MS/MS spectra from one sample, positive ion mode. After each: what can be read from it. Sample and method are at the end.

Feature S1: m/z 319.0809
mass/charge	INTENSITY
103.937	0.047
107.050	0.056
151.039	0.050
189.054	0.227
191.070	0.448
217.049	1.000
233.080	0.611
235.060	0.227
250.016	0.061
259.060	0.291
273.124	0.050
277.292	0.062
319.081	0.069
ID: Ion C16H15O7+, likely [M+H]+ of C16H14O7; structure open. (p = 0.99). Observed at 9.9 min.
Peak formulas, by exact mass: 107.050: C7H7O+; 151.039: C8H7O3+ (C8H8O4 lost); 189.054: C11H9O3+ (C5H6O4 lost); 191.070: C11H11O3+ (C5H4O4 lost); 217.049: C12H9O4+ (C4H6O3 lost); 233.080: C13H13O4+ (C3H2O3 lost); 235.060: C12H11O5+ (C4H4O2 lost); 259.060: C14H11O5+ (C2H4O2 lost); 319.081: precursor
Possible structures for C16H14O7 [M+H]+ (probability): 0.19 SEK-4b, Cc1cc(O)cc2c1C(=O)CC(O)(Cc1cc(O)cc(=O)o1)O2; 0.12 CC1(O)CC(=O)c2c(Cc3cc(O)cc(=O)o3)cc(O)cc2O1; 0.10 Cc1cc(O)cc2oc(CC(=O)CC(=O)CC(=O)O)cc(=O)c12; 0.59 not listed

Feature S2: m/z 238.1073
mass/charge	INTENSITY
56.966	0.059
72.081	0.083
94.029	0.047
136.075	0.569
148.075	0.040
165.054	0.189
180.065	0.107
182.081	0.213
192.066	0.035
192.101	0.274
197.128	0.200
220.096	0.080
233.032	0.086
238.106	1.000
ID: Ion C12H16NO4+, likely [M+H]+ of C12H15NO4; structure open. (p = 0.93). Observed at 9.8 min.
Peak formulas, by exact mass: 72.081: C4H10N+ (C8H6O4 lost); 94.029: C5H4NO+ (C7H12O3 lost); 136.075: C8H10NO+ (C4H6O3 lost); 148.075: C9H10NO+ (C3H6O3 lost); 165.054: C9H9O3+ (C3H7NO lost); 180.065: C9H10NO3+ (C3H6O lost); 182.081: C9H12NO3+ (C3H4O lost); 192.066: C10H10NO3+ (C2H6O lost); 192.101: C11H14NO2+ (CH2O2 lost); 220.096: C12H14NO3+ (H2O lost); 238.106: precursor
Possible structures for C12H15NO4 [M+H]+ (probability): 0.20 3-(4-hydroxyphenyl)-2-(propanoylamino)propanoic acid, CCC(=O)NC(Cc1ccc(O)cc1)C(=O)O; 0.80 not listed

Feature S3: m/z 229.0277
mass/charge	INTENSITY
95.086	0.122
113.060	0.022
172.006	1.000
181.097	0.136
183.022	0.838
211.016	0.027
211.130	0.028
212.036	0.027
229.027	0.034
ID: Ion C8H9N2O4S+, likely [M+H]+ of C8H8N2O4S; structure open. (p = 0.89). Observed at 9.8 min.
Peak formulas, by exact mass: 172.006: C6H6NO3S+ (C2H3NO lost); 183.022: C7H7N2O2S+ (CH2O2 lost); 229.027: precursor
Possible structures for C8H8N2O4S [M+H]+ (probability): 0.20 CC(=O)c1nc(C(=O)NCC(=O)O)cs1 (in silico); 0.80 not listed

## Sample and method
Organism: Streptomyces coelicolor
Acquired on: Diones UltiMate 3000
Preparation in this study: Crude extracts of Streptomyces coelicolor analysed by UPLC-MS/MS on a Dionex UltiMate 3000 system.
Study: Streptomyces data August 2019
